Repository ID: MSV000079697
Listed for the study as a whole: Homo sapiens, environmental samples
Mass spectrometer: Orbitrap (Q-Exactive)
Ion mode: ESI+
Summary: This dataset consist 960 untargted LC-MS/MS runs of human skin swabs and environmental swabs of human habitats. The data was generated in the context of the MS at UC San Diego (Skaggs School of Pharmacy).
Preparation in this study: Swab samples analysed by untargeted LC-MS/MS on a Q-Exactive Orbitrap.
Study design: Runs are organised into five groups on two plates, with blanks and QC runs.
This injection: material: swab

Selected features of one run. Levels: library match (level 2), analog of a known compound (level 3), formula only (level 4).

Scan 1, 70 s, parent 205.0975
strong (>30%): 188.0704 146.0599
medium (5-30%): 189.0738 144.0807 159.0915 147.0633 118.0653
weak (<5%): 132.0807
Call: [M+H]+, C11H12N2O2, NC(Cc1c[nH]c2ccccc12)C(=O)O, Tryptophan [level 2] The spectrum does not separate it from O=C(O)CNCc1c[nH]c2ccccc12.
Assigned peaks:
  188.0704 C11H10NO2+ loss of NH3
  159.0915 C10H11N2+ loss of CH2O2
  146.0599 C9H8NO+ loss of C2H5NO
  144.0807 C10H10N+ loss of CH3NO2
  132.0807 C9H10N+ loss of C2H3NO2
  118.0653 C8H8N+ loss of C3H5NO2

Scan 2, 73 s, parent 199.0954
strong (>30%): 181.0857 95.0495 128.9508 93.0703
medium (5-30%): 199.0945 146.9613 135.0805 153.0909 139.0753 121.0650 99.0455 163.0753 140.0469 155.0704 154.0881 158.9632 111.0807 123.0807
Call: Likely formula C10H14O4 ([M+H]+, ion C10H15O4+).
Assigned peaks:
  199.0945 precursor
  181.0857 C10H13O3+ loss of H2O
  163.0753 C10H11O2+ loss of 2 H2O
  155.0704 C8H11O3+ loss of C2H4O
  153.0909 C9H13O2+ loss of CH2O2
  140.0469 C7H8O3+•
  139.0753 C8H11O2+ loss of C2H4O2
  135.0805 C9H11O+ loss of CH2O2 + H2O
  123.0807 C8H11O+ loss of C2H4O3
  121.0650 C8H9O+ loss of C2H6O3
  111.0807 C7H11O+ loss of C3H4O3
  95.0495 C6H7O+ loss of C4H8O3
  93.0703 C7H9+ loss of C3H6O4

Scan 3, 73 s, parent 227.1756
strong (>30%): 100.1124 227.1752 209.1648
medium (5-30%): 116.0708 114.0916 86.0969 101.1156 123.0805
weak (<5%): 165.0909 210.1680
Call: The ion is C12H23N2O2+.
Assigned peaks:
  227.1752 precursor
  209.1648 C12H21N2O+ loss of H2O
  123.0805 C8H11O+ loss of C4H12N2O
  116.0708 C5H10NO2+ loss of C7H13N
  114.0916 C6H12NO+ loss of C6H11NO
  100.1124 C6H14N+ loss of C6H9NO2
  86.0969 C5H12N+ loss of C7H11NO2

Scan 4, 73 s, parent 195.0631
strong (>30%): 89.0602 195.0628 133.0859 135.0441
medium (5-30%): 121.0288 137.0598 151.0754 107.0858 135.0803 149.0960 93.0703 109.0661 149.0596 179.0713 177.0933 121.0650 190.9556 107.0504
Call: The ion is C8H12NaO4+. This ion alone may not settle the call.
Assigned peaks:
  195.0628 precursor
  137.0598 C8H9O2+ loss of H3NaO2
  135.0441 C8H7O2+ loss of H5NaO2
  121.0650 C8H9O+ loss of H3NaO3
  121.0288 C7H5O2+ loss of CH7NaO2
  93.0703 C7H9+ loss of CH3NaO4
  89.0602 C4H9O2+ loss of C4H3NaO2

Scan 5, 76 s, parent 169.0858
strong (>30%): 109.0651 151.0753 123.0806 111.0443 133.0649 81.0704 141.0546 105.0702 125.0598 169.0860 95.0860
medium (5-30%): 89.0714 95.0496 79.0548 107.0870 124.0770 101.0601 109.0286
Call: The ion is C9H13O3+.
Assigned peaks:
  169.0860 precursor
  151.0753 C9H11O2+ loss of H2O
  141.0546 C7H9O3+ loss of C2H4
  133.0649 C9H9O+ loss of 2 H2O
  125.0598 C7H9O2+ loss of C2H4O
  123.0806 C8H11O+ loss of CH2O2
  111.0443 C6H7O2+ loss of C3H6O
  109.0651 C7H9O+ loss of C2H4O2
  109.0286 C6H5O2+ loss of C3H8O
  105.0702 C8H9+ loss of CH2O2 + H2O
  101.0601 C5H9O2+ loss of C4H4O
  95.0860 C7H11+ loss of C2H2O3
  95.0496 C6H7O+ loss of C3H6O2
  81.0704 C6H9+ loss of C3H4O3
  79.0548 C6H7+ loss of C3H6O3

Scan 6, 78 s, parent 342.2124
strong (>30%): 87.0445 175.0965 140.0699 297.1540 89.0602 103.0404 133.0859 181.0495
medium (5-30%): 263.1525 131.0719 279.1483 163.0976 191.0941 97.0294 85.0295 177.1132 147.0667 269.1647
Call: The ion is C14H32NO8+.
Assigned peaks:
  297.1540 C12H25O8+ loss of C2H7N
  181.0495 C9H9O4+ loss of C5H23NO4
  177.1132 C8H17O4+ loss of C6H15NO4
  175.0965 C8H15O4+ loss of C6H17NO4
  163.0976 C7H15O4+ loss of C7H17NO4
  97.0294 C5H5O2+
  89.0602 C4H9O2+
  87.0445 C4H7O2+

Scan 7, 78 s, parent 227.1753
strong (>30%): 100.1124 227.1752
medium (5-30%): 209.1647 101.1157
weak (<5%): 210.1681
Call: The ion is C12H23N2O2+.
Assigned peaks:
  227.1752 precursor
  209.1647 C12H21N2O+ loss of H2O
  100.1124 C6H14N+ loss of C6H9NO2

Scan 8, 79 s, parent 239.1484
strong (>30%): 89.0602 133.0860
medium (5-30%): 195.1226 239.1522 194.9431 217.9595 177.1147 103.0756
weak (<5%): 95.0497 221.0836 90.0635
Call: The ion is C10H23O6+. May be an in-source fragment.
Assigned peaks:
  195.1226 C8H19O5+ loss of C2H4O
  103.0756 C5H11O2+ loss of C5H12O4
  95.0497 C6H7O+ loss of C4H16O5
  89.0602 C4H9O2+ loss of C6H14O4

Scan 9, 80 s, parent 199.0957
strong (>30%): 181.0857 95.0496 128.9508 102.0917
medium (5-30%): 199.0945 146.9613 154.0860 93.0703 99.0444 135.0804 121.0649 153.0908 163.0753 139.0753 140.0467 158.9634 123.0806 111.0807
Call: Likely formula C10H14O4 ([M+H]+, ion C10H15O4+).
Assigned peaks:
  199.0945 precursor
  181.0857 C10H13O3+ loss of H2O
  163.0753 C10H11O2+ loss of 2 H2O
  153.0908 C9H13O2+ loss of CH2O2
  140.0467 C7H8O3+•
  139.0753 C8H11O2+ loss of C2H4O2
  135.0804 C9H11O+ loss of CH2O2 + H2O
  123.0806 C8H11O+ loss of C2H4O3
  121.0649 C8H9O+ loss of C2H6O3
  111.0807 C7H11O+ loss of C3H4O3
  99.0444 C5H7O2+ loss of C5H8O2
  95.0496 C6H7O+ loss of C4H8O3
  93.0703 C7H9+ loss of C3H6O4

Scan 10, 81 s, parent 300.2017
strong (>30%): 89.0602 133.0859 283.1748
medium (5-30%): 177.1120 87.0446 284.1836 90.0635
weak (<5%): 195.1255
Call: C12H26O7, seen as [M+NH4]+; assigned to Hexaethylene glycol, OCCOCCOCCOCCOCCOCCO. Class: Organooxygen compounds.
Chance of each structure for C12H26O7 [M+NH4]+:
  Hexaethylene glycol, OCCOCCOCCOCCOCCOCCO (0.93)
  not listed (0.07)
Assigned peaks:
  283.1748 C12H27O7+ loss of NH3
  89.0602 C4H9O2+ (piece *CCOCCO)
  87.0446 C4H7O2+

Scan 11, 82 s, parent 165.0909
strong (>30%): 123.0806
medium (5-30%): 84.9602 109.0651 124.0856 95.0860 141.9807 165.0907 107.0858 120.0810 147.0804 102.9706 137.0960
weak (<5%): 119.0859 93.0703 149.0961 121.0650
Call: The ion is C10H13O2+. May be an in-source fragment.
Assigned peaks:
  165.0907 precursor
  147.0804 C10H11O+ loss of H2O
  137.0960 C9H13O+ loss of CO
  123.0806 C8H11O+ loss of C2H2O
  121.0650 C8H9O+ loss of C2H4O
  119.0859 C9H11+ loss of CH2O2
  109.0651 C7H9O+ loss of C3H4O
  107.0858 C8H11+ loss of C2H2O2
  95.0860 C7H11+ loss of C3H2O2
  93.0703 C7H9+ loss of C3H4O2

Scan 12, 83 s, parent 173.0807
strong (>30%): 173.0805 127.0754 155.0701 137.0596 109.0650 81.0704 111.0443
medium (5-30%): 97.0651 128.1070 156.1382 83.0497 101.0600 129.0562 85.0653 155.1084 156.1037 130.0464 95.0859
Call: The ion is C8H13O4+.
Assigned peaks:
  173.0805 precursor
  155.0701 C8H11O3+ loss of H2O
  137.0596 C8H9O2+ loss of 2 H2O
  127.0754 C7H11O2+ loss of CH2O2
  111.0443 C6H7O2+ loss of C2H6O2
  109.0650 C7H9O+ loss of CH2O2 + H2O
  101.0600 C5H9O2+ loss of C3H4O2
  97.0651 C6H9O+ loss of C2H4O3
  95.0859 C7H11+ loss of CH2O4
  85.0653 C5H9O+ loss of C3H4O3
  83.0497 C5H7O+ loss of C3H6O3
  81.0704 C6H9+ loss of C2H4O4

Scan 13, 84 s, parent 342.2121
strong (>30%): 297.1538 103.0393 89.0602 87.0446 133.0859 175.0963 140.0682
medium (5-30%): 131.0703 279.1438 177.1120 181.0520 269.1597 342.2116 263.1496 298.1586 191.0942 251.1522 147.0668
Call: Likely formula C14H28O8 ([M+NH4]+, ion C14H32NO8+).
Assigned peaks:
  342.2116 precursor
  297.1538 C12H25O8+ loss of C2H7N
  279.1438 C12H23O7+ loss of C2H9NO
  269.1597 C11H25O7+ loss of C3H7NO
  263.1496 C12H23O6+ loss of C2H9NO2
  251.1522 C14H21NO3+•
  177.1120 C8H17O4+ loss of C6H15NO4
  175.0963 C8H15O4+ loss of C6H17NO4
  131.0703 C6H11O3+
  103.0393 C4H7O3+
  89.0602 C4H9O2+
  87.0446 C4H7O2+

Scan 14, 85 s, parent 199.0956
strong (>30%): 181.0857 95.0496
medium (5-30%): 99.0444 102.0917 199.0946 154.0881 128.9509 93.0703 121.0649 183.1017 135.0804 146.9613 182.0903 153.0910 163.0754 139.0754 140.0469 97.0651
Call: Likely formula C10H14O4 ([M+H]+, ion C10H15O4+).
Assigned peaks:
  199.0946 precursor
  181.0857 C10H13O3+ loss of H2O
  163.0754 C10H11O2+ loss of 2 H2O
  153.0910 C9H13O2+ loss of CH2O2
  140.0469 C7H8O3+•
  139.0754 C8H11O2+ loss of C2H4O2
  135.0804 C9H11O+ loss of CH2O2 + H2O
  121.0649 C8H9O+ loss of C2H6O3
  99.0444 C5H7O2+ loss of C5H8O2
  97.0651 C6H9O+ loss of C4H6O3
  95.0496 C6H7O+ loss of C4H8O3
  93.0703 C7H9+ loss of C3H6O4

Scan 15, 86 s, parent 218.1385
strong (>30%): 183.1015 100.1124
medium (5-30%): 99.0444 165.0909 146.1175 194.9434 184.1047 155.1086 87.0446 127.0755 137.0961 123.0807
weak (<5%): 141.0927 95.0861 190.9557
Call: The ion is C10H20NO4+.
Assigned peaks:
  183.1015 C10H15O3+ loss of H2O + NH3
  165.0909 C10H13O2+ loss of 2 H2O + NH3
  137.0961 C9H13O+ loss of CH7NO3
  127.0755 C7H11O2+ loss of C3H9NO2
  123.0807 C8H11O+ loss of C2H9NO3
  99.0444 C5H7O2+ loss of C5H13NO2
  95.0861 C7H11+ loss of C3H9NO4
  87.0446 C4H7O2+ loss of C6H13NO2

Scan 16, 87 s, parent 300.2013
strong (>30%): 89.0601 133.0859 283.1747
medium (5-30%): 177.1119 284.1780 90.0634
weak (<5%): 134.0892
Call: C12H26O7, seen as [M+NH4]+; assigned to Hexaethylene glycol, OCCOCCOCCOCCOCCOCCO.
Chance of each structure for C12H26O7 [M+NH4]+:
  Hexaethylene glycol, OCCOCCOCCOCCOCCOCCO (0.94)
  not listed (0.06)
Assigned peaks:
  283.1747 C12H27O7+ loss of NH3
  89.0601 C4H9O2+ (piece *CCOCCO)

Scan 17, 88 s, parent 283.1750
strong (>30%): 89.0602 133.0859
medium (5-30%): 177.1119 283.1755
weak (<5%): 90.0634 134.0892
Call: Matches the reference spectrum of Hexaethylene glycol. Formula C12H26O7, ion [M+H]+, structure OCCOCCOCCOCCOCCOCCO. May be an in-source fragment of 16.
Assigned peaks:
  283.1755 precursor
  177.1119 C8H17O4+ (piece *CCOCCOCCOCCO)
  89.0602 C4H9O2+ (piece *CCOCCO)

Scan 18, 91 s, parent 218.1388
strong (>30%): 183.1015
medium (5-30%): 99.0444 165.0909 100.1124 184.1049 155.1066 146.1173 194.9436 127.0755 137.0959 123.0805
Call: The ion is C10H20NO4+.
Assigned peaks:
  183.1015 C10H15O3+ loss of H2O + NH3
  165.0909 C10H13O2+ loss of 2 H2O + NH3
  155.1066 C9H15O2+ loss of CH5NO2
  137.0959 C9H13O+ loss of CH7NO3
  127.0755 C7H11O2+ loss of C3H9NO2
  123.0805 C8H11O+ loss of C2H9NO3
  99.0444 C5H7O2+ loss of C5H13NO2

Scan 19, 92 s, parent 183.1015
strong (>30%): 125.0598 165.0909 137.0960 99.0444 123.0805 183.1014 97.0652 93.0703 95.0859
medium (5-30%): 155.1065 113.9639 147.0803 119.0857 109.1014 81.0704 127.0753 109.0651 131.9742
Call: The ion is C10H15O3+. May be an in-source fragment.
Assigned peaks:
  183.1014 precursor
  165.0909 C10H13O2+ loss of H2O
  155.1065 C9H15O2+ loss of CO
  147.0803 C10H11O+ loss of 2 H2O
  137.0960 C9H13O+ loss of CH2O2
  127.0753 C7H11O2+ loss of C3H4O
  125.0598 C7H9O2+ loss of C3H6O
  123.0805 C8H11O+ loss of C2H4O2
  119.0857 C9H11+ loss of CH2O2 + H2O
  109.1014 C8H13+ loss of C2H2O3
  109.0651 C7H9O+ loss of C3H6O2
  99.0444 C5H7O2+ loss of C5H8O
  97.0652 C6H9O+ loss of C4H6O2
  95.0859 C7H11+ loss of C3H4O3
  93.0703 C7H9+ loss of C3H6O3
  81.0704 C6H9+ loss of C4H6O3

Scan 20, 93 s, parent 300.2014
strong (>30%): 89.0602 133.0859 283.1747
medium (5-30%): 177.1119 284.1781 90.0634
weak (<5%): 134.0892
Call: C12H26O7, seen as [M+NH4]+; assigned to Hexaethylene glycol, OCCOCCOCCOCCOCCOCCO. Class: Organooxygen compounds.
Chance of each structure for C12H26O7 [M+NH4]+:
  Hexaethylene glycol, OCCOCCOCCOCCOCCOCCO (0.94)
  not listed (0.06)
Assigned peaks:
  283.1747 C12H27O7+ loss of NH3
  89.0602 C4H9O2+ (piece *CCOCCO)

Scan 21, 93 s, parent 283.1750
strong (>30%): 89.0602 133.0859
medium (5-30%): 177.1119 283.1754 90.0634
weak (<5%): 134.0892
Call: C12H26O7, seen as [M+H]+. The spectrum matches Hexaethylene glycol, OCCOCCOCCOCCOCCOCCO (MSI level 2). Possibly an in-source product of 20.
Assigned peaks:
  283.1754 precursor
  177.1119 C8H17O4+ (piece *CCOCCOCCOCCO)
  89.0602 C4H9O2+ (piece *CCOCCO)

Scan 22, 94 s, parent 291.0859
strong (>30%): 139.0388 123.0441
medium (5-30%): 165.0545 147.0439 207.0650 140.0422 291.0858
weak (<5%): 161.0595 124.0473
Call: epicatechin, C15H14O6, [M+H]+, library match (level 2). SMILES Oc1cc(O)c2c(c1)OC(c1ccc(O)c(O)c1)C(O)C2 The spectrum does not separate it from 3`,4,4`,5,7-Pentahydroxyflavan (Oc1cc(O)c2c(c1)OC(c1ccc(O)c(O)c1)CC2O).
Assigned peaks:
  291.0858 precursor
  207.0650 C11H11O4+ loss of C4H4O2
  165.0545 C9H9O3+ loss of C6H6O3
  161.0595 C10H9O2+ loss of C5H6O4
  147.0439 C9H7O2+ loss of C6H8O4
  139.0388 C7H7O3+ loss of C8H8O3
  123.0441 C7H7O2+ loss of C8H8O4

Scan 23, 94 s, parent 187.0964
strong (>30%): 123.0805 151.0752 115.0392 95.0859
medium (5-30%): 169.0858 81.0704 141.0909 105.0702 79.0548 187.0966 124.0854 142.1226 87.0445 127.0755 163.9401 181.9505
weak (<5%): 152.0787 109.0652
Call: The ion is C9H15O4+.
Assigned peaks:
  187.0966 precursor
  169.0858 C9H13O3+ loss of H2O
  151.0752 C9H11O2+ loss of 2 H2O
  141.0909 C8H13O2+ loss of CH2O2
  127.0755 C7H11O2+ loss of C2H4O2
  123.0805 C8H11O+ loss of CH2O2 + H2O
  115.0392 C5H7O3+ loss of C4H8O
  109.0652 C7H9O+ loss of C2H6O3
  105.0702 C8H9+ loss of CH6O4
  95.0859 C7H11+ loss of C2H4O4
  87.0445 C4H7O2+ loss of C5H8O2
  81.0704 C6H9+ loss of C3H6O4
  79.0548 C6H7+ loss of C3H8O4

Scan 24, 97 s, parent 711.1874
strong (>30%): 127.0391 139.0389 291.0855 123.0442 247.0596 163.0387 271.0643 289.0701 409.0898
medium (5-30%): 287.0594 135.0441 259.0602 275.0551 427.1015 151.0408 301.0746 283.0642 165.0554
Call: Likely formula C35H34O16 ([M+H]+, ion C35H35O16+). Class: Flavonoids.
Chance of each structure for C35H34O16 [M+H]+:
  Oc1cc(O)c2c(c1)OC(c1ccc(O)c(O)c1)C(OC1OCC(O)C(O)C1O)C2c1c(O)cc(O)c2c1OC(c1ccc(O)c(O)c1)C(O)C2 (in silico) (0.16)
  Oc1cc(O)c2c(c1)OC(c1ccc(O)c(O)c1)C(O)C2c1c(OC2OCC(O)C(O)C2O)cc(O)c2c1OC(c1ccc(O)c(O)c1)C(O)C2 (0.06)
  not listed (0.78)
Assigned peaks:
  427.1015 C22H19O9+
  291.0855 C15H15O6+
  289.0701 C15H13O6+
  275.0551 C14H11O6+
  259.0602 C14H11O5+
  247.0596 C13H11O5+
  165.0554 C9H9O3+
  163.0387 C9H7O3+
  139.0389 C7H7O3+
  135.0441 C8H7O2+
  127.0391 C6H7O3+
  123.0442 C7H7O2+

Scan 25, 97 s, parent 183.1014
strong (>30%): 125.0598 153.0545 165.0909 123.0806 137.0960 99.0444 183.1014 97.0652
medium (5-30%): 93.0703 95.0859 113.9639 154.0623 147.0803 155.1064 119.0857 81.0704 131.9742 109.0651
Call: The ion is C10H15O3+.
Assigned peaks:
  183.1014 precursor
  165.0909 C10H13O2+ loss of H2O
  155.1064 C9H15O2+ loss of CO
  154.0623 C8H10O3+•
  153.0545 C8H9O3+ loss of C2H6
  147.0803 C10H11O+ loss of 2 H2O
  137.0960 C9H13O+ loss of CH2O2
  125.0598 C7H9O2+ loss of C3H6O
  123.0806 C8H11O+ loss of C2H4O2
  119.0857 C9H11+ loss of CH2O2 + H2O
  109.0651 C7H9O+ loss of C3H6O2
  99.0444 C5H7O2+ loss of C5H8O
  97.0652 C6H9O+ loss of C4H6O2
  95.0859 C7H11+ loss of C3H4O3
  93.0703 C7H9+ loss of C3H6O3
  81.0704 C6H9+ loss of C4H6O3

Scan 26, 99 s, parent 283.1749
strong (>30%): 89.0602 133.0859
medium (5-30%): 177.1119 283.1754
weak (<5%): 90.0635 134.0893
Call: Neutral formula C12H26O7 ([M+H]+); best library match Hexaethylene glycol, SMILES OCCOCCOCCOCCOCCOCCO.
Assigned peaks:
  283.1754 precursor
  177.1119 C8H17O4+ (piece *CCOCCOCCOCCO)
  89.0602 C4H9O2+ (piece *CCOCCO)

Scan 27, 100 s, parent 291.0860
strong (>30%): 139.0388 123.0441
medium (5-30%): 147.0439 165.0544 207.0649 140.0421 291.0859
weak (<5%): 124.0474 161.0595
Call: C15H14O6, seen as [M+H]+. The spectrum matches epicatechin, c1(O)ccc(C2Oc3cc(O)cc(O)c3CC2O)cc1O (MSI level 2). Could also be 3`,4,4`,5,7-Pentahydroxyflavan (Oc1cc(O)c2c(c1)OC(c1ccc(O)c(O)c1)CC2O). Co-elutes with 24, which gives this ion as a fragment: possibly formed in the source.
Assigned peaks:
  291.0859 precursor
  207.0649 C11H11O4+ loss of C4H4O2
  165.0544 C9H9O3+ loss of C6H6O3
  161.0595 C10H9O2+ loss of C5H6O4
  147.0439 C9H7O2+ loss of C6H8O4
  139.0388 C7H7O3+ loss of C8H8O3
  123.0441 C7H7O2+ loss of C8H8O4

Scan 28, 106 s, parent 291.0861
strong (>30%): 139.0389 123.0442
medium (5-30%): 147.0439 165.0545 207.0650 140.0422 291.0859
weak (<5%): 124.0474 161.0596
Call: Neutral formula C15H14O6 ([M+H]+); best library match epicatechin, SMILES C1(O)Cc2c(O)cc(O)cc2OC1c1ccc(O)c(O)c1. The isomer 3`,4,4`,5,7-Pentahydroxyflavan (Oc1cc(O)c2c(c1)OC(c1ccc(O)c(O)c1)CC2O) fits about as well.
Assigned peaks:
  291.0859 precursor
  207.0650 C11H11O4+ loss of C4H4O2
  165.0545 C9H9O3+ loss of C6H6O3
  161.0596 C10H9O2+ loss of C5H6O4
  147.0439 C9H7O2+ loss of C6H8O4
  139.0389 C7H7O3+ loss of C8H8O3
  123.0442 C7H7O2+ loss of C8H8O4

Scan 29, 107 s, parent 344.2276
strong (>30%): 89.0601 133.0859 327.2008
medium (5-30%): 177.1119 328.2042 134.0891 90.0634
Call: C14H30O8, seen as [M+NH4]+; assigned to heptaethylene glycol, OCCOCCOCCOCCOCCOCCOCCO. Class: Organooxygen compounds.
Chance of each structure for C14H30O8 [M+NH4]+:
  heptaethylene glycol, OCCOCCOCCOCCOCCOCCOCCO (0.96)
  not listed (0.04)
Assigned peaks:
  327.2008 C14H31O8+ loss of NH3
  177.1119 C8H17O4+ (piece *CCOCCOCCOCCO)
  89.0601 C4H9O2+ (piece *CCOCCO)
